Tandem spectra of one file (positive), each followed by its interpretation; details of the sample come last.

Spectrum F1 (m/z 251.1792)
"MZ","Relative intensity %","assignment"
"67.055","7","C5H7+ (loss of C14H16)"
"81.070","10","C6H9+ (loss of C13H14)"
"95.086","11","C7H11+ (loss of C12H12)"
"157.101","9","C12H13+ (loss of C7H10)"
"167.085","10","C13H11+ (loss of C6H12)"
"181.101","13","C14H13+ (loss of C5H10)"
"195.117","49","C15H15+ (loss of C4H8)"
"208.125","7",""
"209.132","76","C16H17+ (loss of C3H6)"
"251.180","100","C19H23+ (precursor)"
Identity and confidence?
Ion formula C19H23+; adduct and structure open. Retention time: 275 s.

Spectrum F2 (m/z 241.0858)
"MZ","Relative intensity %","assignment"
"83.013","2",""
"105.033","2",""
"135.044","3",""
"163.039","52","C9H7O3+ (loss of C6H6)"
"167.085","5","C13H11+ (loss of C2H2O3)"
"195.080","5","C14H11O+ (loss of CH2O2)"
"198.068","3",""
"213.091","100","C14H13O2+ (loss of CO)"
"241.086","34","C15H13O3+ (precursor)"
Identity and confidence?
Ion formula C15H13O3+; adduct and structure open. Retention time: 276 s.

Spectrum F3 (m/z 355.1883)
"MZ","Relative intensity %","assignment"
"71.086","5","C5H11+"
"93.070","5","C7H9+"
"95.086","7","C7H11+"
"99.080","6","C6H11O+"
"167.070","4","C9H11O3+ (loss of C11H17NaO)"
"287.165","4","C18H23O3+ (loss of C2H5NaO)"
"295.246","14",""
"337.109","4",""
"337.177","100","C20H26NaO3+ (loss of H2O)"
"355.187","98","C20H28NaO4+ (precursor)"
Best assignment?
C20H28NaO4+; most likely C20H28O4 as [M+Na]+. No structure assigned. Retention time: 276 s.

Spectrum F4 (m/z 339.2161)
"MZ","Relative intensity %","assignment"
"71.086","46","C5H11+"
"99.080","37","C6H11O+"
"139.075","23","C8H11O2+"
"165.127","31","C11H17O+ (loss of C8H14O4)"
"167.070","19","C9H11O3+ (loss of C10H20O2)"
"177.127","100","C12H17O+ (loss of C7H14O4)"
"191.106","21","C12H15O2+ (loss of C7H16O3)"
"289.180","24","C18H25O3+ (loss of CH6O2)"
"321.205","31","C19H29O4+ (loss of H2O)"
"339.217","90","C19H31O5+ (precursor)"
Annotation?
Best ion formula, uncertain: C19H31O5+. Retention time: 278 s.

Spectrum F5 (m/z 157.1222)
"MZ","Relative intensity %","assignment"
"55.055","52","C4H7+ (loss of C5H10O2)"
"69.070","100","C5H9+ (loss of C4H8O2)"
"83.049","61","C5H7O+ (loss of C4H10O)"
"93.070","49","C7H9+ (loss of C2H8O2)"
"95.085","30","C7H11+ (loss of C2H6O2)"
"97.065","29","C6H9O+ (loss of C3H8O)"
"97.101","40","C7H13+ (loss of C2H4O2)"
"129.070","33",""
"139.112","45","C9H15O+ (loss of H2O)"
"157.122","31","C9H17O2+ (precursor)"
Identity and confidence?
C9H17O2+; most likely C9H16O2 as [M+H]+. No structure assigned. Likely class: Lactones. Retention time: 282 s.
Candidates for C9H16O2 [M+H]+, with the chance of each: Hept-trans-2-en-1-yl acetate, CCCCC=CCOC(C)=O (0.07) | hex-2-en-1-yl propanoate, CCCC=CCOC(=O)CC (0.06) | Delta-nonalactone, CCCCC1CCCC(=O)O1 (0.04) | Allyl hexanoate, C=CCOC(=O)CCCCC (0.03) | none of these (0.80)

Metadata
Source given for the study: environmental samples
MS platform: Q Exactive
Method: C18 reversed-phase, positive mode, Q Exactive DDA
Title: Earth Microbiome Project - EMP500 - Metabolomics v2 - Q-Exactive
